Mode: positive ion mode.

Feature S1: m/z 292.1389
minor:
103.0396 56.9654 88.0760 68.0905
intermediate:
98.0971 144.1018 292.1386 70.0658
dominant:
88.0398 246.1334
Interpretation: C12H22NO7+; most likely C12H21NO7 as [M+H]+. No structure assigned. Likely class: Carboxylic acids and derivatives. CE 27.5.
Annotated peaks: 292.1386 precursor; 246.1334 C11H20NO5+; 144.1018 C7H14NO2+; 103.0396 C4H7O3+; 98.0971 C6H12N+; 88.0760 C4H10NO+; 88.0398 C3H6NO2+; 70.0658 C4H8N+

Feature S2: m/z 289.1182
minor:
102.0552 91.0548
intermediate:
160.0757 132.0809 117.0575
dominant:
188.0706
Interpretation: C15H17N2O4+; most likely C15H16N2O4 as [M+H]+. No structure assigned. CE 27.5.
Annotated peaks: 188.0706 C11H10NO2+; 160.0757 C10H10NO+; 132.0809 C9H10N+; 117.0575 C8H7N+•; 102.0552 C4H8NO2+; 91.0548 C7H7+

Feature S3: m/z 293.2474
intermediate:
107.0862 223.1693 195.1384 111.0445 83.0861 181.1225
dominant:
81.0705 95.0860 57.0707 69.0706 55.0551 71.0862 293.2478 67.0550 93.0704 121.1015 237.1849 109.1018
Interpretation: Composition C19H33O2+; not identified further. CE 27.5.
Annotated peaks: 293.2478 precursor; 237.1849 C15H25O2+; 223.1693 C14H23O2+; 195.1384 C12H19O2+; 181.1225 C11H17O2+; 121.1015 C9H13+; 111.0445 C6H7O2+; 109.1018 C8H13+; 107.0862 C8H11+; 95.0860 C7H11+; 93.0704 C7H9+; 83.0861 C6H11+; 81.0705 C6H9+; 71.0862 C5H11+; 69.0706 C5H9+; 67.0550 C5H7+; 57.0707 C4H9+; 55.0551 C4H7+

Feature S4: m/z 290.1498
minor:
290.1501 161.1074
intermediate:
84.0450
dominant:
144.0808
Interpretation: C15H20N3O3+; most likely C15H19N3O3 as [M+H]+. No structure assigned. CE 27.5.
Candidates for C15H19N3O3 [M+H]+, with the chance of each: 2-amino-5-[2-(1H-indol-3-yl)ethylamino]-5-oxopentanoic acid, NC(CCC(=O)NCCc1c[nH]c2ccccc12)C(=O)O (in silico) (0.21); something else (0.79)
Annotated peaks: 290.1501 precursor; 161.1074 C10H13N2+; 144.0808 C10H10N+; 84.0450 C4H6NO+

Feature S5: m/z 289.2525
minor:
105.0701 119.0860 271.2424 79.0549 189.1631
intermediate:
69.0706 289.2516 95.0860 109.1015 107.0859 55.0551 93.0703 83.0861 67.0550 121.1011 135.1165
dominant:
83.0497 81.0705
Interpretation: Composition C20H33O+; not identified further. CE 27.5.
Annotated peaks: 289.2516 precursor; 271.2424 C20H31+; 135.1165 C10H15+; 121.1011 C9H13+; 119.0860 C9H11+; 109.1015 C8H13+; 107.0859 C8H11+; 105.0701 C8H9+; 95.0860 C7H11+; 93.0703 C7H9+; 83.0861 C6H11+; 83.0497 C5H7O+; 81.0705 C6H9+; 79.0549 C6H7+; 69.0706 C5H9+; 67.0550 C5H7+; 55.0551 C4H7+

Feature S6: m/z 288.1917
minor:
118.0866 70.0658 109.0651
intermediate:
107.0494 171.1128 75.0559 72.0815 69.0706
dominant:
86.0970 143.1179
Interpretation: C13H26N3O4+; most likely C13H25N3O4 as [M+H]+. No structure assigned. CE 27.5.
Candidates for C13H25N3O4 [M+H]+, with the chance of each: Gly-Ile-Val, CCC(C)C(NC(=O)CN)C(=O)NC(C(=O)O)C(C)C (0.23); Gly-Leu-Val, CC(C)CC(NC(=O)CN)C(=O)NC(C(=O)O)C(C)C (0.07); something else (0.70)
Annotated peaks: 171.1128 C8H15N2O2+; 143.1179 C7H15N2O+; 118.0866 C5H12NO2+; 109.0651 C7H9O+; 107.0494 C7H7O+; 86.0970 C5H12N+; 75.0559 C2H7N2O+; 72.0815 C4H10N+; 70.0658 C4H8N+; 69.0706 C5H9+

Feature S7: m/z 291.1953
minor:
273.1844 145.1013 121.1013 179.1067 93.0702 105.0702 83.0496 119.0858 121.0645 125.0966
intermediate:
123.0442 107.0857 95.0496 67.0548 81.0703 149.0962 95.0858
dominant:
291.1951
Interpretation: Composition C18H27O3+; not identified further. CE 27.5.
Annotated peaks: 291.1951 precursor; 179.1067 C11H15O2+; 149.0962 C10H13O+; 145.1013 C11H13+; 125.0966 C8H13O+; 123.0442 C7H7O2+; 121.1013 C9H13+; 121.0645 C8H9O+; 119.0858 C9H11+; 107.0857 C8H11+; 105.0702 C8H9+; 95.0858 C7H11+; 95.0496 C6H7O+; 93.0702 C7H9+; 83.0496 C5H7O+; 81.0703 C6H9+; 67.0548 C5H7+

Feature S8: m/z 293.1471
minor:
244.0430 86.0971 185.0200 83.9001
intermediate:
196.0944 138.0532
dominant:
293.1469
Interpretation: C13H22N2NaO4+; most likely C13H22N2O4 as [M+Na]+. No structure assigned. Likely class: Carboxylic acids and derivatives. CE 27.5.
Candidates for C13H22N2O4 [M+Na]+, with the chance of each: CC(=O)NC(CC(C)C)C(=O)N1CCCC1C(=O)O (0.07); CCC(C)C(NC(C)=O)C(=O)N1CCCC1C(=O)O (in silico) (0.04); something else (0.89)
Annotated peaks: 293.1469 precursor; 196.0944 C8H15NNaO3+; 138.0532 C5H9NNaO2+; 86.0971 C5H12N+

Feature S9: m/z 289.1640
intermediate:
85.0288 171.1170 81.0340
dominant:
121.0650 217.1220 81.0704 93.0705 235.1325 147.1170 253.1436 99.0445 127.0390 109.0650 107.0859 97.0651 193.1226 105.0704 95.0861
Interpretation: C14H25O6+; most likely C14H24O6 as [M+H]+. No structure assigned. CE 27.5.
Candidates for C14H24O6 [M+H]+, with the chance of each: 3,10-dihydroxy-4,9-dimethyldodec-6-enedioic acid, CC(CC=CCC(C)C(O)CC(=O)O)C(O)CC(=O)O (0.30); something else (0.70)
Annotated peaks: 253.1436 C14H21O4+; 217.1220 C14H17O2+; 193.1226 C12H17O2+; 171.1170 C13H15+; 147.1170 C11H15+; 127.0390 C6H7O3+; 121.0650 C8H9O+; 109.0650 C7H9O+; 107.0859 C8H11+; 105.0704 C8H9+; 99.0445 C5H7O2+; 97.0651 C6H9O+; 95.0861 C7H11+; 93.0705 C7H9+; 85.0288 C4H5O2+; 81.0704 C6H9+; 81.0340 C5H5O+

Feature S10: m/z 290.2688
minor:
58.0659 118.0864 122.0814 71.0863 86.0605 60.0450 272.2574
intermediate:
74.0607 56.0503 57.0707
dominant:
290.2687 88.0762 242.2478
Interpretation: Composition C16H36NO3+; not identified further. Likely class: Organonitrogen compounds. CE 27.5.
Annotated peaks: 290.2687 precursor; 242.2478 C15H32NO+; 122.0814 C4H12NO3+; 118.0864 C5H12NO2+; 88.0762 C4H10NO+; 86.0605 C4H8NO+; 74.0607 C3H8NO+; 71.0863 C5H11+; 60.0450 C2H6NO+; 58.0659 C3H8N+; 57.0707 C4H9+; 56.0503 C3H6N+

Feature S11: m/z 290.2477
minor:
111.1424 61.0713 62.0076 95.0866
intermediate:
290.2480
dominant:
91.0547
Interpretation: Composition C19H32NO+; not identified further. Likely class: Benzene and substituted derivatives. CE 27.5.
Annotated peaks: 290.2480 precursor; 95.0866 C7H11+; 91.0547 C7H7+

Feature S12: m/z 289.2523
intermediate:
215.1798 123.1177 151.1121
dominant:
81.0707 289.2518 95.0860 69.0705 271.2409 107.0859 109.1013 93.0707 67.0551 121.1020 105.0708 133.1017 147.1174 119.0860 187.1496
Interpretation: Composition C20H33O+; not identified further. CE 27.5.
Annotated peaks: 289.2518 precursor; 215.1798 C16H23+; 187.1496 C14H19+; 151.1121 C10H15O+; 147.1174 C11H15+; 133.1017 C10H13+; 123.1177 C9H15+; 121.1020 C9H13+; 119.0860 C9H11+; 109.1013 C8H13+; 107.0859 C8H11+; 105.0708 C8H9+; 95.0860 C7H11+; 93.0707 C7H9+; 81.0707 C6H9+; 69.0705 C5H9+; 67.0551 C5H7+

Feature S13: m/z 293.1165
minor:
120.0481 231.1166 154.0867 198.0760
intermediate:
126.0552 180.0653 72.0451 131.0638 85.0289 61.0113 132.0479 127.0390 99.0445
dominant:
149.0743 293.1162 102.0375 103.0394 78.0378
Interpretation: Composition C11H21N2O5S+; not identified further. CE 27.5.
Annotated peaks: 293.1162 precursor; 231.1166 C10H19N2O2S+; 198.0760 C9H12NO4+; 180.0653 C9H10NO3+; 154.0867 C8H12NO2+; 149.0743 C5H13N2OS+; 132.0479 C5H10NOS+; 131.0638 C5H11N2S+; 127.0390 C6H7O3+; 126.0552 C6H8NO2+; 120.0481 C4H10NOS+; 103.0394 C4H7O3+; 102.0375 C4H8NS+; 99.0445 C5H7O2+; 85.0289 C4H5O2+; 78.0378 C2H8NS+; 72.0451 C3H6NO+; 61.0113 C2H5S+

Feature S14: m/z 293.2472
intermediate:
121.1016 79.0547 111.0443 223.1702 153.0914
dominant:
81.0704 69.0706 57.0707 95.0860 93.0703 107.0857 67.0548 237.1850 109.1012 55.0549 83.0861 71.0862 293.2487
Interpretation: Composition C19H33O2+; not identified further. CE 27.5.
Annotated peaks: 293.2487 precursor; 237.1850 C15H25O2+; 223.1702 C14H23O2+; 153.0914 C9H13O2+; 121.1016 C9H13+; 111.0443 C6H7O2+; 109.1012 C8H13+; 107.0857 C8H11+; 95.0860 C7H11+; 93.0703 C7H9+; 83.0861 C6H11+; 81.0704 C6H9+; 79.0547 C6H7+; 71.0862 C5H11+; 69.0706 C5H9+; 67.0548 C5H7+; 57.0707 C4H9+; 55.0549 C4H7+

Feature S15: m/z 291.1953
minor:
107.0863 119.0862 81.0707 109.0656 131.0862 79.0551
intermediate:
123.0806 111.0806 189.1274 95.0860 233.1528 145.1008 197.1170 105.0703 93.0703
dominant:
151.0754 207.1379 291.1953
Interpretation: Composition C18H27O3+; not identified further. CE 27.5.
Annotated peaks: 291.1953 precursor; 207.1379 C13H19O2+; 197.1170 C11H17O3+; 189.1274 C13H17O+; 151.0754 C9H11O2+; 145.1008 C11H13+; 131.0862 C10H11+; 123.0806 C8H11O+; 119.0862 C9H11+; 111.0806 C7H11O+; 109.0656 C7H9O+; 107.0863 C8H11+; 105.0703 C8H9+; 95.0860 C7H11+; 93.0703 C7H9+; 81.0707 C6H9+; 79.0551 C6H7+

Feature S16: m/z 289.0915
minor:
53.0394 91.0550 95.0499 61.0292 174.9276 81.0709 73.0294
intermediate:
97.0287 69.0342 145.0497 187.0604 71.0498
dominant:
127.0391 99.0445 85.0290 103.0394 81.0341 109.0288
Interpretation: Composition C12H17O8+; not identified further. CE 27.5.
Annotated peaks: 187.0604 C8H11O5+; 145.0497 C6H9O4+; 127.0391 C6H7O3+; 109.0288 C6H5O2+; 103.0394 C4H7O3+; 99.0445 C5H7O2+; 97.0287 C5H5O2+; 95.0499 C6H7O+; 91.0550 C7H7+; 85.0290 C4H5O2+; 81.0709 C6H9+; 81.0341 C5H5O+; 73.0294 C3H5O2+; 71.0498 C4H7O+; 69.0342 C4H5O+; 61.0292 C2H5O2+; 53.0394 C4H5+

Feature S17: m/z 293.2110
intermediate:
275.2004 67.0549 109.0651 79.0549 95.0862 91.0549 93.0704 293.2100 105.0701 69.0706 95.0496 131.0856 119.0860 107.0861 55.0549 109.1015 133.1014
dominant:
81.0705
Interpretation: Composition C18H29O3+; not identified further. Likely class: Fatty Acyls. CE 27.5.
Annotated peaks: 293.2100 precursor; 275.2004 C18H27O2+; 133.1014 C10H13+; 131.0856 C10H11+; 119.0860 C9H11+; 109.1015 C8H13+; 109.0651 C7H9O+; 107.0861 C8H11+; 105.0701 C8H9+; 95.0862 C7H11+; 95.0496 C6H7O+; 93.0704 C7H9+; 91.0549 C7H7+; 81.0705 C6H9+; 79.0549 C6H7+; 69.0706 C5H9+; 67.0549 C5H7+; 55.0549 C4H7+

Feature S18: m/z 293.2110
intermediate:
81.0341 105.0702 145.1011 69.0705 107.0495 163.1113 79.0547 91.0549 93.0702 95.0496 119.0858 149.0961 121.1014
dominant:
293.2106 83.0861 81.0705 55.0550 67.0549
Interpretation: Composition C18H29O3+; not identified further. CE 27.5.
Annotated peaks: 293.2106 precursor; 163.1113 C11H15O+; 149.0961 C10H13O+; 145.1011 C11H13+; 121.1014 C9H13+; 119.0858 C9H11+; 107.0495 C7H7O+; 105.0702 C8H9+; 95.0496 C6H7O+; 93.0702 C7H9+; 91.0549 C7H7+; 83.0861 C6H11+; 81.0705 C6H9+; 81.0341 C5H5O+; 79.0547 C6H7+; 69.0705 C5H9+; 67.0549 C5H7+; 55.0550 C4H7+

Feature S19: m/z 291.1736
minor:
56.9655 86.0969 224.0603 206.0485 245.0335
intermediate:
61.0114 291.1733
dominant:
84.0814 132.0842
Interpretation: C13H27N2O3S+; most likely C13H26N2O3S as [M+H]+. No structure assigned. Likely class: Carboxylic acids and derivatives. CE 27.5.
Annotated peaks: 291.1733 precursor; 132.0842 C6H14NS+; 86.0969 C5H12N+; 84.0814 C5H10N+; 61.0114 C2H5S+

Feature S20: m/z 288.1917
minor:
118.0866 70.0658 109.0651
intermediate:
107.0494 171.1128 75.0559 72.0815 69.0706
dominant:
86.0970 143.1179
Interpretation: C13H26N3O4+; most likely C13H25N3O4 as [M+H]+. No structure assigned. CE 27.5.
Candidates for C13H25N3O4 [M+H]+, with the chance of each: Gly-Ile-Val, CCC(C)C(NC(=O)CN)C(=O)NC(C(=O)O)C(C)C (0.23); Gly-Leu-Val, CC(C)CC(NC(=O)CN)C(=O)NC(C(=O)O)C(C)C (0.07); something else (0.70)
Annotated peaks: 171.1128 C8H15N2O2+; 143.1179 C7H15N2O+; 118.0866 C5H12NO2+; 109.0651 C7H9O+; 107.0494 C7H7O+; 86.0970 C5H12N+; 75.0559 C2H7N2O+; 72.0815 C4H10N+; 70.0658 C4H8N+; 69.0706 C5H9+

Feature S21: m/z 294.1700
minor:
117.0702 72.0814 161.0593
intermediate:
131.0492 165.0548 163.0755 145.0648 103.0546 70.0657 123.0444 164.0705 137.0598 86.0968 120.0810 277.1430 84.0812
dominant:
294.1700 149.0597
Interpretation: Best ion formula, uncertain: C16H24NO4+. CE 27.5.
Annotated peaks: 294.1700 precursor; 165.0548 C9H9O3+; 164.0705 C9H10NO2+; 163.0755 C10H11O2+; 161.0593 C10H9O2+; 149.0597 C9H9O2+; 145.0648 C10H9O+; 137.0598 C8H9O2+; 131.0492 C9H7O+; 123.0444 C7H7O2+; 120.0810 C8H10N+; 117.0702 C9H9+; 103.0546 C8H7+; 86.0968 C5H12N+; 84.0812 C5H10N+; 72.0814 C4H10N+; 70.0657 C4H8N+

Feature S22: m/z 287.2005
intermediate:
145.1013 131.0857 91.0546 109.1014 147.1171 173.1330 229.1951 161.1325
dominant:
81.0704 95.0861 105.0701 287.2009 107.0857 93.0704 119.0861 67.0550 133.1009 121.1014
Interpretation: Composition C19H27O2+; not identified further. CE 27.5.
Annotated peaks: 287.2009 precursor; 229.1951 C17H25+; 173.1330 C13H17+; 161.1325 C12H17+; 147.1171 C11H15+; 145.1013 C11H13+; 133.1009 C10H13+; 131.0857 C10H11+; 121.1014 C9H13+; 119.0861 C9H11+; 109.1014 C8H13+; 107.0857 C8H11+; 105.0701 C8H9+; 95.0861 C7H11+; 93.0704 C7H9+; 91.0546 C7H7+; 81.0704 C6H9+; 67.0550 C5H7+

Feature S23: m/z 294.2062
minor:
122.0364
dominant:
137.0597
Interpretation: Composition C17H28NO3+; not identified further. Likely class: Phenols. CE 27.5.
Annotated peaks: 137.0597 C8H9O2+

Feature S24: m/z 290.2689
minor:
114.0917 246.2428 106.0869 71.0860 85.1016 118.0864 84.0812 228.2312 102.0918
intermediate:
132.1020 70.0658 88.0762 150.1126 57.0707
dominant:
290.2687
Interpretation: Composition C16H36NO3+; not identified further. Likely class: Organonitrogen compounds. CE 27.5.
Annotated peaks: 290.2687 precursor; 246.2428 C14H32NO2+; 150.1126 C6H16NO3+; 132.1020 C6H14NO2+; 118.0864 C5H12NO2+; 114.0917 C6H12NO+; 106.0869 C4H12NO2+; 102.0918 C5H12NO+; 88.0762 C4H10NO+; 85.1016 C6H13+; 84.0812 C5H10N+; 71.0860 C5H11+; 70.0658 C4H8N+; 57.0707 C4H9+

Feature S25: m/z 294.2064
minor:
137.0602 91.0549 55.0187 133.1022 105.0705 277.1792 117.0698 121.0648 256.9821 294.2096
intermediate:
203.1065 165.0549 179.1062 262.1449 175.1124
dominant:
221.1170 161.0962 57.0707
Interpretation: Composition C17H28NO3+; not identified further. CE 27.5.
Annotated peaks: 294.2096 precursor; 221.1170 C13H17O3+; 179.1062 C11H15O2+; 175.1124 C12H15O+; 165.0549 C9H9O3+; 161.0962 C11H13O+; 137.0602 C8H9O2+; 133.1022 C10H13+; 121.0648 C8H9O+; 117.0698 C9H9+; 105.0705 C8H9+; 91.0549 C7H7+; 57.0707 C4H9+; 55.0187 C3H3O+

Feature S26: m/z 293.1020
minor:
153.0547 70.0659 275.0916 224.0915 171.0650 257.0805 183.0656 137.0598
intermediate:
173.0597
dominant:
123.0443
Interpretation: C15H17O6+; most likely C15H16O6 as [M+H]+. No structure assigned. CE 27.5.
Candidates for C15H16O6 [M+H]+, with the chance of each: OC1=CC2OC(c3ccc(O)c(O)c3)C(O)CC2C(O)=C1 (0.14); O=C1CC(O)C=C(O)C1=C(O)CCc1ccc(O)c(O)c1 (0.06); something else (0.80)
Annotated peaks: 275.0916 C15H15O5+; 183.0656 C9H11O4+; 173.0597 C11H9O2+; 171.0650 C8H11O4+; 153.0547 C8H9O3+; 137.0598 C8H9O2+; 123.0443 C7H7O2+

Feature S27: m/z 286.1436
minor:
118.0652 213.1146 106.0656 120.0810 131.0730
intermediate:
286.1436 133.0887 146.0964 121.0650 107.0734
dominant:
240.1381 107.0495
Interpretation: C17H20NO3+; most likely C17H19NO3 as [M+H]+. No structure assigned. CE 27.5.
Candidates for C17H19NO3 [M+H]+, with the chance of each: CC(Nc1cccc(CCc2ccc(O)cc2)c1)C(=O)O (in silico) (0.06); CC(Nc1ccc(CCc2ccc(O)cc2)cc1)C(=O)O (in silico) (0.05); something else (0.89)
Annotated peaks: 286.1436 precursor; 240.1381 C16H18NO+; 146.0964 C10H12N+; 121.0650 C8H9O+; 120.0810 C8H10N+; 118.0652 C8H8N+; 107.0734 C7H9N+•; 107.0495 C7H7O+; 106.0656 C7H8N+

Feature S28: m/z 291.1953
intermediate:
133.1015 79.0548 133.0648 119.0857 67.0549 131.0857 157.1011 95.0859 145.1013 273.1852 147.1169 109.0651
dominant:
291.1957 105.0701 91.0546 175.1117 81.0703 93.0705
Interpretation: Level 3: related to the [M+H-H2O]+ ion of Prostaglandin A1, CCCCCC(O)C=CC1C=CC(=O)C1CCCCCCC(=O)O, with -C2H4 (-28.0313 Da). That gives C18H27O3+. Treat the relationship as a lead only. CE 27.5.
Annotated peaks: 291.1957 precursor; 273.1852 C18H25O2+; 175.1117 C12H15O+; 157.1011 C12H13+; 147.1169 C11H15+; 145.1013 C11H13+; 133.1015 C10H13+; 133.0648 C9H9O+; 131.0857 C10H11+; 119.0857 C9H11+; 109.0651 C7H9O+; 105.0701 C8H9+; 95.0859 C7H11+; 93.0705 C7H9+; 91.0546 C7H7+; 81.0703 C6H9+; 79.0548 C6H7+; 67.0549 C5H7+

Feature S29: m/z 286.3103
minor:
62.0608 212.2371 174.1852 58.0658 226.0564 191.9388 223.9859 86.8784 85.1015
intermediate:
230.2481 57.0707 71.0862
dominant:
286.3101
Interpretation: C18H40NO+; most likely C18H39NO as [M+H]+. No structure assigned. Likely class: Organonitrogen compounds. CE 27.5.
Annotated peaks: 286.3101 precursor; 230.2481 C14H32NO+; 212.2371 C14H30N+; 174.1852 C10H24NO+; 85.1015 C6H13+; 71.0862 C5H11+; 62.0608 C2H8NO+; 58.0658 C3H8N+; 57.0707 C4H9+

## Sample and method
Study organism: Marchantia polymorpha
Acquired on: Q Exactive
Project: Reference metabolome of Marchantia polymorpha, several tissues, redundant spectra removed
